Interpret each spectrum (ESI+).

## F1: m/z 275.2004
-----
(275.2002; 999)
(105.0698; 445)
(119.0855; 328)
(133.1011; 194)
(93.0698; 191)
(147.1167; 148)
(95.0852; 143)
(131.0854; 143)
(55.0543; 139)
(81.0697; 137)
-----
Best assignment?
Composition C18H27O2+; not identified further. Likely class: Fatty Acyls. Retention time: 378 s.
Assigned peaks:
  275.2002 = precursor
  147.1167 = C11H15+
  133.1011 = C10H13+
  131.0854 = C10H11+
  119.0855 = C9H11+
  105.0698 = C8H9+
  95.0852 = C7H11+
  93.0698 = C7H9+
  81.0697 = C6H9+
  55.0543 = C4H7+

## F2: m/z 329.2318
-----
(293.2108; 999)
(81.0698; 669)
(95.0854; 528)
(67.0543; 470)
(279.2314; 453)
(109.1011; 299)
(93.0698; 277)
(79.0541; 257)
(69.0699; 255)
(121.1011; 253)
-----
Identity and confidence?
Composition C18H33O5+; not identified further. Retention time: 370 s.
Assigned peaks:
  293.2108 = C18H29O3+ loss of 2 H2O
  121.1011 = C9H13+
  109.1011 = C8H13+
  95.0854 = C7H11+
  93.0698 = C7H9+
  81.0698 = C6H9+
  79.0541 = C6H7+
  69.0699 = C5H9+
  67.0543 = C5H7+

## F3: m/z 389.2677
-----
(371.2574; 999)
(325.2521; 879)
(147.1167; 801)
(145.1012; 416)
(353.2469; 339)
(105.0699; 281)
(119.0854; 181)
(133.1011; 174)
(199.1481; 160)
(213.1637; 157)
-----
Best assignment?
Composition C24H37O4+; not identified further. Likely class: Steroids and steroid derivatives. Retention time: 389 s.
Assigned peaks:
  371.2574 = C24H35O3+ loss of H2O
  353.2469 = C24H33O2+ loss of 2 H2O
  325.2521 = C23H33O+ loss of CH2O2 + H2O
  213.1637 = C16H21+
  199.1481 = C15H19+
  147.1167 = C11H15+
  145.1012 = C11H13+
  133.1011 = C10H13+
  119.0854 = C9H11+
  105.0699 = C8H9+

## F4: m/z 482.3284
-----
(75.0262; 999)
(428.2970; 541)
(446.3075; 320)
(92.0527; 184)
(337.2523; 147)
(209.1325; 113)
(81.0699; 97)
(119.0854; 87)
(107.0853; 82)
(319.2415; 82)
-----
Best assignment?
Ion C27H48NO4S+, likely [M+H]+ of C27H47NO4S; structure open. Likely class: Steroids and steroid derivatives. Retention time: 379 s.
Assigned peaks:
  446.3075 = C27H44NO2S+ loss of 2 H2O
  428.2970 = C27H42NOS+ loss of 3 H2O
  337.2523 = C24H33O+
  319.2415 = C24H31+
  209.1325 = C16H17+
  119.0854 = C9H11+
  107.0853 = C8H11+
  92.0527 = C3H10NS+
  81.0699 = C6H9+
  75.0262 = C3H7S+
Candidates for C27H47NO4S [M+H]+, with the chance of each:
  CSCCNC(=O)CCC(C)C1CCC2C3C(O)CC4CC(O)CCC4(C)C3CC(O)C12C 0.45
  CSCCNC(=O)CCC(C)C1CCC2C3C(O)C(O)C4CC(O)CCC4(C)C3CCC12C 0.14
  CSCCNC(=O)CCC(C)C1C(O)CC2C3C(O)CC4CC(O)CCC4(C)C3CCC21C (in silico) 0.03
  none of these 0.38

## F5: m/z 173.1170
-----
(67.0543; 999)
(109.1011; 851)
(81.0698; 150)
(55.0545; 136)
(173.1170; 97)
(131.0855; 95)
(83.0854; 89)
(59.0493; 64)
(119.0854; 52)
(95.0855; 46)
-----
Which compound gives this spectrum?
Ion C9H17O3+, likely [M+H]+ of C9H16O3; structure open. Retention time: 381 s.
Assigned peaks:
  173.1170 = precursor
  119.0854 = C9H11+ loss of 3 H2O
  109.1011 = C8H13+ loss of CH2O2 + H2O
  95.0855 = C7H11+ loss of C2H6O3
  83.0854 = C6H11+ loss of C3H6O3
  81.0698 = C6H9+ loss of C3H8O3
  67.0543 = C5H7+
  59.0493 = C3H7O+
  55.0545 = C4H7+
Candidates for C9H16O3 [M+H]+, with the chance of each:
  FA 9:1+1O, O=CCCCCCCCC(=O)O 0.14
  none of these 0.86

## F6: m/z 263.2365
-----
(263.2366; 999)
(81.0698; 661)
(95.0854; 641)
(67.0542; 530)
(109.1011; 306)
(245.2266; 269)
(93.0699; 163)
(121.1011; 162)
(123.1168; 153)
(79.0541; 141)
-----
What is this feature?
Composition C18H31O+; not identified further. Likely class: Fatty Acyls. Retention time: 370 s.
Assigned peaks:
  263.2366 = precursor
  245.2266 = C18H29+ loss of H2O
  123.1168 = C9H15+
  121.1011 = C9H13+
  109.1011 = C8H13+
  95.0854 = C7H11+
  93.0699 = C7H9+
  81.0698 = C6H9+
  79.0541 = C6H7+
  67.0542 = C5H7+

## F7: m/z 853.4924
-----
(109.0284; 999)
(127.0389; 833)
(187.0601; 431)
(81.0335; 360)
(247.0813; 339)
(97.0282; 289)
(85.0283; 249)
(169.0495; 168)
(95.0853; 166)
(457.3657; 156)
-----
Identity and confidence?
Ion C45H73O15+, likely [M+H]+ of C45H72O15; structure open. Retention time: 375 s.
Assigned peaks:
  457.3657 = C30H49O3+
  247.0813 = C10H15O7+
  187.0601 = C8H11O5+
  169.0495 = C8H9O4+
  127.0389 = C6H7O3+
  109.0284 = C6H5O2+
  97.0282 = C5H5O2+
  95.0853 = C7H11+
  85.0283 = C4H5O2+
  81.0335 = C5H5O+

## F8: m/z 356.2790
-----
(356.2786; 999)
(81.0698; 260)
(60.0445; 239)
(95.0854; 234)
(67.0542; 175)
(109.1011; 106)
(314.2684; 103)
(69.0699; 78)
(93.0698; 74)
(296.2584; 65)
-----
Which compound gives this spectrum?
Composition C20H38NO4+; not identified further. Retention time: 380 s.
Assigned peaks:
  356.2786 = precursor
  314.2684 = C18H36NO3+ loss of C2H2O
  296.2584 = C18H34NO2+ loss of C2H4O2
  109.1011 = C8H13+
  95.0854 = C7H11+
  93.0698 = C7H9+
  81.0698 = C6H9+
  69.0699 = C5H9+
  67.0542 = C5H7+
  60.0445 = C2H6NO+

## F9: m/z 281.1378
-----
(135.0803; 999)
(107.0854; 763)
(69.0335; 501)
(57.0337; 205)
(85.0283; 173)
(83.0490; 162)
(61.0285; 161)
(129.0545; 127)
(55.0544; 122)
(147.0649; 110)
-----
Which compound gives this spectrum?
Composition C15H21O5+; not identified further. Retention time: 398 s.
Assigned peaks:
  147.0649 = C6H11O4+
  135.0803 = C9H11O+
  129.0545 = C6H9O3+
  107.0854 = C8H11+
  85.0283 = C4H5O2+
  83.0490 = C5H7O+
  69.0335 = C4H5O+
  61.0285 = C2H5O2+
  57.0337 = C3H5O+
  55.0544 = C4H7+
Candidates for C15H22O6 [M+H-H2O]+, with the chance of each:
  Cc1ccc(C2OC(CO)C(O)C(C(O)CO)O2)cc1C 0.27
  Cc1ccc(C2OCC(O)C(C(O)C(O)CO)O2)cc1C 0.09
  Cc1ccc(C2OCC(O)C(C(O)C(O)CO)O2)c(C)c1 0.07
  none of these 0.57

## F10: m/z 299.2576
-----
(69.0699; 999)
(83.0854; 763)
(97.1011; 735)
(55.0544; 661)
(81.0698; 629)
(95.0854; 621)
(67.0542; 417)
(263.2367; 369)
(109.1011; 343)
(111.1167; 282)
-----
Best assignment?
Composition C18H35O3+; not identified further. Retention time: 370 s.
Assigned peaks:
  263.2367 = C18H31O+ loss of 2 H2O
  111.1167 = C8H15+
  109.1011 = C8H13+
  97.1011 = C7H13+
  95.0854 = C7H11+
  83.0854 = C6H11+
  81.0698 = C6H9+
  69.0699 = C5H9+
  67.0542 = C5H7+
  55.0544 = C4H7+

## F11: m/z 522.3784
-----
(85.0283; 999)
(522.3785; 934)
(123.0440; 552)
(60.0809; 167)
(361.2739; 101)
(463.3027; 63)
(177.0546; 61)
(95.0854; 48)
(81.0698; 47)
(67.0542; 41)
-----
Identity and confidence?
Ion C30H52NO6+, likely [M+H]+ of C30H51NO6; structure open. Likely class: Fatty Acyls. Retention time: 381 s.
Assigned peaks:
  522.3785 = precursor
  361.2739 = C23H37O3+
  177.0546 = C10H9O3+
  123.0440 = C7H7O2+
  95.0854 = C7H11+
  85.0283 = C4H5O2+
  81.0698 = C6H9+
  67.0542 = C5H7+
  60.0809 = C3H10N+
Candidates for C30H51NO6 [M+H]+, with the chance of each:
  C[N+](C)(C)CC(CC(=O)[O-])OC(=O)CCCCCCCCCCCCCCCCc1cc(O)cc(O)c1 (in silico) 0.18
  CC(CCCCCCCCCCCCCCc1cc(O)cc(O)c1)C(=O)OC(CC(=O)[O-])C[N+](C)(C)C (in silico) 0.03
  none of these 0.79

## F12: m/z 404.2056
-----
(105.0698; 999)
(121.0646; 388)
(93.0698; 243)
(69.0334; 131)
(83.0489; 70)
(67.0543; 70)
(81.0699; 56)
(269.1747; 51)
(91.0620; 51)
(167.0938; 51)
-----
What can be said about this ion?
Ion C22H30NO6+, likely [M+NH4]+ of C22H26O6; structure open. Retention time: 379 s.
Assigned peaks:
  269.1747 = C15H25O4+
  121.0646 = C8H9O+
  105.0698 = C8H9+
  93.0698 = C7H9+
  83.0489 = C5H7O+
  81.0699 = C6H9+
  69.0334 = C4H5O+
  67.0543 = C5H7+
Candidates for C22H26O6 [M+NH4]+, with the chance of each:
  Cc1ccc(C2OC3COC(c4ccc(C)cc4)OC3C(C(O)CO)O2)cc1 0.19
  Cc1ccc(C2OCC(C(O)C(O)C3COC(c4ccc(C)cc4)O3)O2)cc1 0.10
  Cc1ccc(C2OCC(C3OC(c4ccc(C)cc4)OC3C(O)CO)O2)cc1 0.06
  Cc1cccc(C2OC3COC(c4cccc(C)c4)OC3C(C(O)CO)O2)c1 0.05
  Cc1ccccc1C1OC2COC(c3ccccc3C)OC2C(C(O)CO)O1 0.04
  none of these 0.56

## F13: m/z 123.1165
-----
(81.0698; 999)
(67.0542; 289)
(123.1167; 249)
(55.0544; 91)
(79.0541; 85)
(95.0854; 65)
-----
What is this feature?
Composition C9H15+; not identified further. Retention time: 380 s.
Assigned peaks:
  123.1167 = precursor
  95.0854 = C7H11+ loss of C2H4
  81.0698 = C6H9+ loss of C3H6
  79.0541 = C6H7+ loss of C3H8
  67.0542 = C5H7+ loss of C4H8
  55.0544 = C4H7+ loss of C5H8

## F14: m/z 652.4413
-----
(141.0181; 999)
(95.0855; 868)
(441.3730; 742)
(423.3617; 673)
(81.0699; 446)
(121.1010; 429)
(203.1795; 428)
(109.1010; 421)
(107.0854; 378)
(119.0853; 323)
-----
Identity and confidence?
Ion C36H62NO9+, likely [M+NH4]+ of C36H58O9; structure open. Retention time: 388 s.
Assigned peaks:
  441.3730 = C30H49O2+
  423.3617 = C30H47O+
  203.1795 = C15H23+
  141.0181 = C6H5O4+
  121.1010 = C9H13+
  119.0853 = C9H11+
  109.1010 = C8H13+
  107.0854 = C8H11+
  95.0855 = C7H11+
  81.0699 = C6H9+

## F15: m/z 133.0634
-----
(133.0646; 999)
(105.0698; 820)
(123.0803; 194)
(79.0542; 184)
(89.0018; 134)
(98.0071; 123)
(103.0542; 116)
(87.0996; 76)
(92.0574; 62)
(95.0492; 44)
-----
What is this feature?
Ion C9H9O+, likely [M+H]+ of C9H8O; structure open. Retention time: 395 s.
Assigned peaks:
  133.0646 = precursor
  105.0698 = C8H9+ loss of CO
  103.0542 = C8H7+ loss of CH2O
  95.0492 = C6H7O+ loss of C3H2
  79.0542 = C6H7+ loss of C3H2O

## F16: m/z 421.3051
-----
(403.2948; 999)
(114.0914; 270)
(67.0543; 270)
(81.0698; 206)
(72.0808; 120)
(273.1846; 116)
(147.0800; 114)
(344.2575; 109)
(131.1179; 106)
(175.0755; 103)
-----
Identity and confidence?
Ion C24H41N2O4+, likely [M+H]+ of C24H40N2O4; structure open. Retention time: 389 s.
Assigned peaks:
  403.2948 = C24H39N2O3+ loss of H2O
  344.2575 = C22H34NO2+ loss of C2H7NO2
  273.1846 = C18H25O2+
  175.0755 = C11H11O2+
  147.0800 = C10H11O+
  131.1179 = C6H15N2O+
  114.0914 = C6H12NO+
  81.0698 = C6H9+
  72.0808 = C4H10N+
  67.0543 = C5H7+

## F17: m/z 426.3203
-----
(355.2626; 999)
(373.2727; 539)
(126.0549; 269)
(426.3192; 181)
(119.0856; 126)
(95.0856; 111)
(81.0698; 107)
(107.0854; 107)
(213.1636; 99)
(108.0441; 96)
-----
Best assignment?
Composition C24H44NO5+; not identified further. Likely class: Steroids and steroid derivatives. Retention time: 397 s.
Assigned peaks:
  426.3192 = precursor
  373.2727 = C24H37O3+ loss of 2 H2O + NH3
  355.2626 = C24H35O2+ loss of H9NO3
  213.1636 = C16H21+
  119.0856 = C9H11+
  107.0854 = C8H11+
  95.0856 = C7H11+
  81.0698 = C6H9+

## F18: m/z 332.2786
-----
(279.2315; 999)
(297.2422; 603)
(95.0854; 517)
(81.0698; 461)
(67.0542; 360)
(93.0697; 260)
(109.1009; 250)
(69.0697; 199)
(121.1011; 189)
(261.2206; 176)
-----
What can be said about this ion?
Ion C18H38NO4+, likely [M+NH4]+ of C18H34O4; structure open. Likely class: Fatty Acyls. Retention time: 379 s.
Assigned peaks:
  297.2422 = C18H33O3+ loss of H2O + NH3
  279.2315 = C18H31O2+ loss of 2 H2O + NH3
  261.2206 = C18H29O+ loss of H9NO3
  121.1011 = C9H13+
  109.1009 = C8H13+
  95.0854 = C7H11+
  93.0697 = C7H9+
  81.0698 = C6H9+
  69.0697 = C5H9+
  67.0542 = C5H7+

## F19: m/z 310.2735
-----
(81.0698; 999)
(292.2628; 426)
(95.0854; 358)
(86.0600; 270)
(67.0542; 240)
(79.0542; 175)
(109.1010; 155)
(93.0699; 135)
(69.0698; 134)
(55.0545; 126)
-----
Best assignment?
Composition C19H36NO2+; not identified further. Retention time: 385 s.
Assigned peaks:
  292.2628 = C19H34NO+ loss of H2O
  109.1010 = C8H13+
  95.0854 = C7H11+
  93.0699 = C7H9+
  86.0600 = C4H8NO+
  81.0698 = C6H9+
  79.0542 = C6H7+
  69.0698 = C5H9+
  67.0542 = C5H7+
  55.0545 = C4H7+

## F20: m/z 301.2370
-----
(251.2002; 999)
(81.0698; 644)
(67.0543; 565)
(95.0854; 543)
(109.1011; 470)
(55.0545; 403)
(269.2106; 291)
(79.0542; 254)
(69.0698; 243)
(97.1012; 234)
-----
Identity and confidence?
Ion C17H33O4+, likely [M+H]+ of C17H32O4; structure open. Likely class: Fatty Acyls. Retention time: 392 s.
Assigned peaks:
  269.2106 = C16H29O3+ loss of CH4O
  251.2002 = C16H27O2+ loss of CH6O2
  109.1011 = C8H13+
  97.1012 = C7H13+
  95.0854 = C7H11+
  81.0698 = C6H9+
  79.0542 = C6H7+
  69.0698 = C5H9+
  67.0543 = C5H7+
  55.0545 = C4H7+
Candidates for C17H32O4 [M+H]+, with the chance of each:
  methyl 16-hydroxy-9-oxohexadecanoate, COC(=O)CCCCCCCC(=O)CCCCCCCO 0.49
  methyl 16-hydroxy-8-oxohexadecanoate, COC(=O)CCCCCCC(=O)CCCCCCCCO 0.05
  none of these 0.46

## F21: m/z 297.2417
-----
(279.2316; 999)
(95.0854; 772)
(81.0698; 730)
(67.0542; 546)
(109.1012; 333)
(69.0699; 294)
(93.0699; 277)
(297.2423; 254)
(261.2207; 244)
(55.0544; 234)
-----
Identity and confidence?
Composition C18H33O3+; not identified further. Retention time: 394 s.
Assigned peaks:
  297.2423 = precursor
  279.2316 = C18H31O2+ loss of H2O
  261.2207 = C18H29O+ loss of 2 H2O
  109.1012 = C8H13+
  95.0854 = C7H11+
  93.0699 = C7H9+
  81.0698 = C6H9+
  69.0699 = C5H9+
  67.0542 = C5H7+
  55.0544 = C4H7+

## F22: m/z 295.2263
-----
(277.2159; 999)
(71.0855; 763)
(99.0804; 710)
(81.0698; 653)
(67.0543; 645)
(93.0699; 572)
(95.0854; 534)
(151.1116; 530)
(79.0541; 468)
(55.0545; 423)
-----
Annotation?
Composition C18H31O3+; not identified further. Retention time: 383 s.
Assigned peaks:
  277.2159 = C18H29O2+ loss of H2O
  151.1116 = C10H15O+
  99.0804 = C6H11O+
  95.0854 = C7H11+
  93.0699 = C7H9+
  81.0698 = C6H9+
  79.0541 = C6H7+
  71.0855 = C5H11+
  67.0543 = C5H7+
  55.0545 = C4H7+

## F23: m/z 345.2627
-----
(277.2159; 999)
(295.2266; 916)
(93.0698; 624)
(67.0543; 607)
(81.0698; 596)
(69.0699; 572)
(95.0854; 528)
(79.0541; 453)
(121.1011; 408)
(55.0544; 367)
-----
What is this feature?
Ion C19H37O5+, likely [M+H]+ of C19H36O5; structure open. Likely class: Fatty Acyls. Retention time: 383 s.
Assigned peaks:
  295.2266 = C18H31O3+ loss of CH6O2
  277.2159 = C18H29O2+ loss of CH8O3
  121.1011 = C9H13+
  95.0854 = C7H11+
  93.0698 = C7H9+
  81.0698 = C6H9+
  79.0541 = C6H7+
  69.0699 = C5H9+
  67.0543 = C5H7+
  55.0544 = C4H7+

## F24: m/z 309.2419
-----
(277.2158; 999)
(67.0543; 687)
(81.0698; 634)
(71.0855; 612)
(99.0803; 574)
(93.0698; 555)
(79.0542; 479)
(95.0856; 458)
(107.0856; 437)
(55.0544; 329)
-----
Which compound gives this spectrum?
Composition C19H33O3+; not identified further. Likely class: Fatty Acyls. Retention time: 377 s.
Assigned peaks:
  277.2158 = C18H29O2+ loss of CH4O
  107.0856 = C8H11+
  99.0803 = C6H11O+
  95.0856 = C7H11+
  93.0698 = C7H9+
  81.0698 = C6H9+
  79.0542 = C6H7+
  71.0855 = C5H11+
  67.0543 = C5H7+
  55.0544 = C4H7+

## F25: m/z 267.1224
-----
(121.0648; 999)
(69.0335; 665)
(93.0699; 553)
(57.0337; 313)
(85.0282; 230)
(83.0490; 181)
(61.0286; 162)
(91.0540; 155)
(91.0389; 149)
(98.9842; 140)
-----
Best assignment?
Composition C14H19O5+; not identified further. Retention time: 372 s.
Assigned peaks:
  121.0648 = C8H9O+
  93.0699 = C7H9+
  91.0540 = C7H7+
  91.0389 = C3H7O3+
  85.0282 = C4H5O2+
  83.0490 = C5H7O+
  69.0335 = C4H5O+
  61.0286 = C2H5O2+
  57.0337 = C3H5O+
Candidates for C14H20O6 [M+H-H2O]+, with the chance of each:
  Cc1ccc(C2OC(CO)C(O)C(C(O)CO)O2)cc1 0.06
  Cc1ccc(C2OCC(O)C(C(O)C(O)CO)O2)cc1 0.06
  none of these 0.88

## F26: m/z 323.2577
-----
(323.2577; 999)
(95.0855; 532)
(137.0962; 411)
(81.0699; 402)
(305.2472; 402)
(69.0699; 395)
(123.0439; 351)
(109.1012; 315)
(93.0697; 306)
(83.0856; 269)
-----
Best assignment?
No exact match. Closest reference: FA 20:4 ([M+H]+ 305.2475), shifted by +18.0106 (+H2O). Ion formula C20H35O3+. The link is tentative. Retention time: 392 s.
Assigned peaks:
  323.2577 = precursor
  305.2472 = C20H33O2+ loss of H2O
  137.0962 = C9H13O+
  109.1012 = C8H13+
  95.0855 = C7H11+
  93.0697 = C7H9+
  83.0856 = C6H11+
  81.0699 = C6H9+
  69.0699 = C5H9+

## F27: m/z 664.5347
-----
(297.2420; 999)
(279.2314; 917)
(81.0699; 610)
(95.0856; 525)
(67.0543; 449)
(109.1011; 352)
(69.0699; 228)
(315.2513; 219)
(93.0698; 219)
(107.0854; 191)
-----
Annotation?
Ion C36H74NO9+, likely [M+NH4]+ of C36H70O9; structure open. Likely class: Fatty Acyls. Retention time: 394 s.
Assigned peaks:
  297.2420 = C18H33O3+
  279.2314 = C18H31O2+
  109.1011 = C8H13+
  107.0854 = C8H11+
  95.0856 = C7H11+
  93.0698 = C7H9+
  81.0699 = C6H9+
  69.0699 = C5H9+
  67.0543 = C5H7+

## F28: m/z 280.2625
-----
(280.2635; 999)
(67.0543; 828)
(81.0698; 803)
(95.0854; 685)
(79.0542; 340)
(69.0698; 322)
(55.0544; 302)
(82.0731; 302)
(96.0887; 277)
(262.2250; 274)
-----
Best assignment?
Composition C18H34NO+; not identified further. Retention time: 386 s.
Assigned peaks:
  280.2635 = precursor
  95.0854 = C7H11+
  81.0698 = C6H9+
  79.0542 = C6H7+
  69.0698 = C5H9+
  67.0543 = C5H7+
  55.0544 = C4H7+

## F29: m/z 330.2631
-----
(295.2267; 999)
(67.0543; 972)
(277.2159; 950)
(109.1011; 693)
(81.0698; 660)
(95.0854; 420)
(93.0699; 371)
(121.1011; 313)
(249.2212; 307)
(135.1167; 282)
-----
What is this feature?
Ion C18H36NO4+, likely [M+NH4]+ of C18H32O4; structure open. Retention time: 397 s.
Assigned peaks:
  295.2267 = C18H31O3+ loss of H2O + NH3
  277.2159 = C18H29O2+ loss of 2 H2O + NH3
  249.2212 = C17H29O+ loss of CH7NO3
  135.1167 = C10H15+
  121.1011 = C9H13+
  109.1011 = C8H13+
  95.0854 = C7H11+
  93.0699 = C7H9+
  81.0698 = C6H9+
  67.0543 = C5H7+
Candidates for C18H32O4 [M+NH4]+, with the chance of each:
  8-[3-(8-oxooctyl)oxiran-2-yl]octanoic acid, O=CCCCCCCCC1OC1CCCCCCCC(=O)O 0.05
  12-(5-ethyloxolan-2-yl)-12-hydroxydodec-9-enoic acid, CCC1CCC(C(O)CC=CCCCCCCCC(=O)O)O1 0.03
  none of these 0.92

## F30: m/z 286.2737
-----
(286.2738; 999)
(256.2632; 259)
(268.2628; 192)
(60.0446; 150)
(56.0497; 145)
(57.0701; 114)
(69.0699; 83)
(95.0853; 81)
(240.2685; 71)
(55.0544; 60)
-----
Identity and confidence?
Composition C17H36NO2+; not identified further. Likely class: Organooxygen compounds. Retention time: 392 s.
Assigned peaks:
  286.2738 = precursor
  268.2628 = C17H34NO+ loss of H2O
  256.2632 = C16H34NO+ loss of CH2O
  240.2685 = C16H34N+ loss of CH2O2
  95.0853 = C7H11+
  69.0699 = C5H9+
  60.0446 = C2H6NO+
  57.0701 = C4H9+
  56.0497 = C3H6N+
  55.0544 = C4H7+

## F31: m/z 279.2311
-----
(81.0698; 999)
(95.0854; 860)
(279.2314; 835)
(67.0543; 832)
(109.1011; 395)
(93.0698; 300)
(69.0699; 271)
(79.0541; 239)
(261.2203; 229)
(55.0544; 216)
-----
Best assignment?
Composition C18H31O2+; not identified further. Likely class: Fatty Acyls. May be an in-source fragment. Retention time: 395 s.
Assigned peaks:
  279.2314 = precursor
  261.2203 = C18H29O+ loss of H2O
  109.1011 = C8H13+
  95.0854 = C7H11+
  93.0698 = C7H9+
  81.0698 = C6H9+
  79.0541 = C6H7+
  69.0699 = C5H9+
  67.0543 = C5H7+
  55.0544 = C4H7+

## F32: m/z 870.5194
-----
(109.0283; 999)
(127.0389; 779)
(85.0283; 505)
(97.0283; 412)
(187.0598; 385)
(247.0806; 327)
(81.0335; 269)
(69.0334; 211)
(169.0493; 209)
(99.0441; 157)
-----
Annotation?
Ion C45H76NO15+, likely [M+NH4]+ of C45H72O15; structure open. Retention time: 375 s.
Assigned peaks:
  247.0806 = C10H15O7+
  187.0598 = C8H11O5+
  169.0493 = C8H9O4+
  127.0389 = C6H7O3+
  109.0283 = C6H5O2+
  99.0441 = C5H7O2+
  97.0283 = C5H5O2+
  85.0283 = C4H5O2+
  81.0335 = C5H5O+
  69.0334 = C4H5O+

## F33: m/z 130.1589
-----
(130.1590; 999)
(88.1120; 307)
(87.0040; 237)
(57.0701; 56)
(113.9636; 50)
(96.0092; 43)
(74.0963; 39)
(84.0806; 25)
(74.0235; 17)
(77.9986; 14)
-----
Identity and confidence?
Composition C8H20N+; not identified further. Likely class: Organonitrogen compounds. Retention time: 400 s.
Assigned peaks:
  130.1590 = precursor
  88.1120 = C5H14N+ loss of C3H6
  74.0963 = C4H12N+ loss of C4H8
  57.0701 = C4H9+ loss of C4H11N

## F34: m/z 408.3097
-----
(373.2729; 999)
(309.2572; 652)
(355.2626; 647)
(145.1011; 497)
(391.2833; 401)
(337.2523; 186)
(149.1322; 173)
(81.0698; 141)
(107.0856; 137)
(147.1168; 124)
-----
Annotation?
Neutral formula C24H38O4 ([M+NH4]+); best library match 12-Ketolithocholic acid, SMILES CC12CCC(O)CC1CCC1C2CC(=O)C2(C)C(C(C)CCC(=O)O)CCC12. Belongs to Lipids and lipid-like molecules > Steroids and steroid derivatives. Retention time: 387 s.
Assigned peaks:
  391.2833 = C24H39O4+ loss of NH3
  373.2729 = C24H37O3+ loss of H2O + NH3
  355.2626 = C24H35O2+ loss of 2 H2O + NH3
  337.2523 = C24H33O+ loss of H9NO3
  309.2572 = C23H33+ loss of CH9NO4
  149.1322 = C11H17+
  147.1168 = C11H15+
  145.1011 = C11H13+
  107.0856 = C8H11+
  81.0698 = C6H9+

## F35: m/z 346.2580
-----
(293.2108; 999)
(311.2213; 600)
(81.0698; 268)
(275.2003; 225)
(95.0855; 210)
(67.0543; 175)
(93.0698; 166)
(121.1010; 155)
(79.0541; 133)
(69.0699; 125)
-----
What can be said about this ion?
Level 3: related to the [M+NH4]+ ion of alprostadil, CCCCCC(O)C=CC1C(O)CC(=O)C1CCCCCCC(=O)O, with -C2H2 (-26.0157 Da). Likely C18H32O5, observed as [M+NH4]+. The scaffold is a hypothesis. Retention time: 370 s.
Assigned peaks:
  311.2213 = C18H31O4+ loss of H2O + NH3
  293.2108 = C18H29O3+ loss of 2 H2O + NH3
  275.2003 = C18H27O2+ loss of H9NO3
  121.1010 = C9H13+
  95.0855 = C7H11+
  93.0698 = C7H9+
  81.0698 = C6H9+
  79.0541 = C6H7+
  69.0699 = C5H9+
  67.0543 = C5H7+

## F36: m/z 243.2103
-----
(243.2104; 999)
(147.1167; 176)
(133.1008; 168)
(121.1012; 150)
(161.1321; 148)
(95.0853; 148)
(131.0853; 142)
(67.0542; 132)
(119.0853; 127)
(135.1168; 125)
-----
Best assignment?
Composition C18H27+; not identified further. Retention time: 379 s.
Assigned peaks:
  243.2104 = precursor
  161.1321 = C12H17+ loss of C6H10
  147.1167 = C11H15+ loss of C7H12
  135.1168 = C10H15+
  133.1008 = C10H13+
  131.0853 = C10H11+
  121.1012 = C9H13+
  119.0853 = C9H11+
  95.0853 = C7H11+
  67.0542 = C5H7+

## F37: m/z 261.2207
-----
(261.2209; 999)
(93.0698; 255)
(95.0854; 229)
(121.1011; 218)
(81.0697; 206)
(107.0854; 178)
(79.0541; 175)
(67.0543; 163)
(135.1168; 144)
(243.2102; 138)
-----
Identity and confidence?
Composition C18H29O+; not identified further. Retention time: 378 s.
Assigned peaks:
  261.2209 = precursor
  243.2102 = C18H27+ loss of H2O
  135.1168 = C10H15+
  121.1011 = C9H13+
  107.0854 = C8H11+
  95.0854 = C7H11+
  93.0698 = C7H9+
  81.0697 = C6H9+
  79.0541 = C6H7+
  67.0543 = C5H7+

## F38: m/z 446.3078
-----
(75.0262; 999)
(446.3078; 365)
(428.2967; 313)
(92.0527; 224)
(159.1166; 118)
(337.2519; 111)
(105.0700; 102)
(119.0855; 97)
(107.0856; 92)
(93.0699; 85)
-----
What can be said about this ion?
Ion formula probably C27H44NO2S+. Retention time: 374 s.
Assigned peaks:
  446.3078 = precursor
  428.2967 = C27H42NOS+ loss of H2O
  337.2519 = C24H33O+
  159.1166 = C12H15+
  119.0855 = C9H11+
  107.0856 = C8H11+
  105.0700 = C8H9+
  93.0699 = C7H9+
  92.0527 = C3H10NS+
  75.0262 = C3H7S+

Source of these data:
Organism or sample type: Mus musculus
Instrument: Q Exactive
Sample: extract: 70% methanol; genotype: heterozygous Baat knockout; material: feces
Data set: BAAT knockout mouse metabolome
MassIVE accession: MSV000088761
